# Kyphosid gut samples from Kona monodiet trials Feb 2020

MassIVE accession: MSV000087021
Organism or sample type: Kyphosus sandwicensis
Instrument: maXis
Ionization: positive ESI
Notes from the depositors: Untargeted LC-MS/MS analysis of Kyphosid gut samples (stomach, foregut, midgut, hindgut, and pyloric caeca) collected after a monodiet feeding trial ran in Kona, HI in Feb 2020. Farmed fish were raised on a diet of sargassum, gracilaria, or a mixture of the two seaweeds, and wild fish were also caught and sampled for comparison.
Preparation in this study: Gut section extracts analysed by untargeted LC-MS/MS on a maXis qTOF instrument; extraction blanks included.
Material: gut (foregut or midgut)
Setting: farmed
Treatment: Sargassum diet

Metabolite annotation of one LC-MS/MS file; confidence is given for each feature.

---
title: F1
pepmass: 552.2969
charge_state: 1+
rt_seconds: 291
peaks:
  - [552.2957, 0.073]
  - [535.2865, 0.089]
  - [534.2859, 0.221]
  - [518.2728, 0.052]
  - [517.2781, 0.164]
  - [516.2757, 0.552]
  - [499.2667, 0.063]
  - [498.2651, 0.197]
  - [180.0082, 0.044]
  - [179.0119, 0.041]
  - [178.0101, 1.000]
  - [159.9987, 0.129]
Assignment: Ion C27H47NNaO7S+, likely [M+Na]+ of C27H47NO7S; structure open. Likely class: Steroids and steroid derivatives.
Possible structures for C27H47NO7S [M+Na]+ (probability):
  CC(CCC(=O)NC(CO)CS(=O)(=O)O)C1CCC2C3CCC4CC(O)CCC4(C)C3CC(O)C12C: 0.30
  CC(CCC(=O)NC(CO)CS(=O)(=O)O)C1CCC2C3C(O)CC4CC(O)CCC4(C)C3CCC12C (in silico): 0.11
  something else: 0.59
Annotated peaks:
  552.2957 C27H47NNaO7S+ precursor
  534.2859 C27H45NNaO6S+ (loss of H2O)

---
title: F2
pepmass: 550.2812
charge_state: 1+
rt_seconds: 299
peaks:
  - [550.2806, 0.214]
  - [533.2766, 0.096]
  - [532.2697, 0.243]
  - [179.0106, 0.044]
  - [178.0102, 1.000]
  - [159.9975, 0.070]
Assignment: Ion C27H45NNaO7S+, likely [M+Na]+ of C27H45NO7S; structure open.
Possible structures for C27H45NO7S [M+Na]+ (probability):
  CC(CCC(=O)NC(CO)CS(=O)(=O)O)C1CCC2C3C(O)CC4CC(=O)CCC4(C)C3CCC12C (in silico): 0.14
  something else: 0.86
Annotated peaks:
  550.2806 C27H45NNaO7S+ precursor
  532.2697 C27H43NNaO6S+ (loss of H2O)
  178.0102 C6H5NNaO4+

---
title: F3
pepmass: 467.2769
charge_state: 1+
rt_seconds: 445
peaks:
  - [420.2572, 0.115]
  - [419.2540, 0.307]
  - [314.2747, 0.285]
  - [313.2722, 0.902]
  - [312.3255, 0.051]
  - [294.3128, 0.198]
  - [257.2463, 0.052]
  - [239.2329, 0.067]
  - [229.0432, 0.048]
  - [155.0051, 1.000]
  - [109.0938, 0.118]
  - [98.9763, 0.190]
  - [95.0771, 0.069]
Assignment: Ion formula C22H44O8P+; adduct and structure open.
Annotated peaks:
  419.2540 C21H40O6P+ (loss of CH4O2)
  313.2722 C19H37O3+ (loss of C3H7O5P)
  257.2463 C16H33O2+

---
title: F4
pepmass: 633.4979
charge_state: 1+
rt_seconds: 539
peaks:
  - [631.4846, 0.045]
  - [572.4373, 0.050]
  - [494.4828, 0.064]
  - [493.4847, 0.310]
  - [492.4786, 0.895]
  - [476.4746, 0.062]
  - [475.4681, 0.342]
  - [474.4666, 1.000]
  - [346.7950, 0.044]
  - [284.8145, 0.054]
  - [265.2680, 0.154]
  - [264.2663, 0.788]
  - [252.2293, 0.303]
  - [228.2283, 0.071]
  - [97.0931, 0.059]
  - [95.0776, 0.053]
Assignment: Ion C34H70N2O6P+, likely [M+H]+ of C34H69N2O6P; structure open. Likely class: Organic phosphoric acids and derivatives.
Annotated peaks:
  492.4786 C32H62NO2+ (loss of C2H8NO4P)
  474.4666 C32H60NO+ (loss of C2H10NO5P)
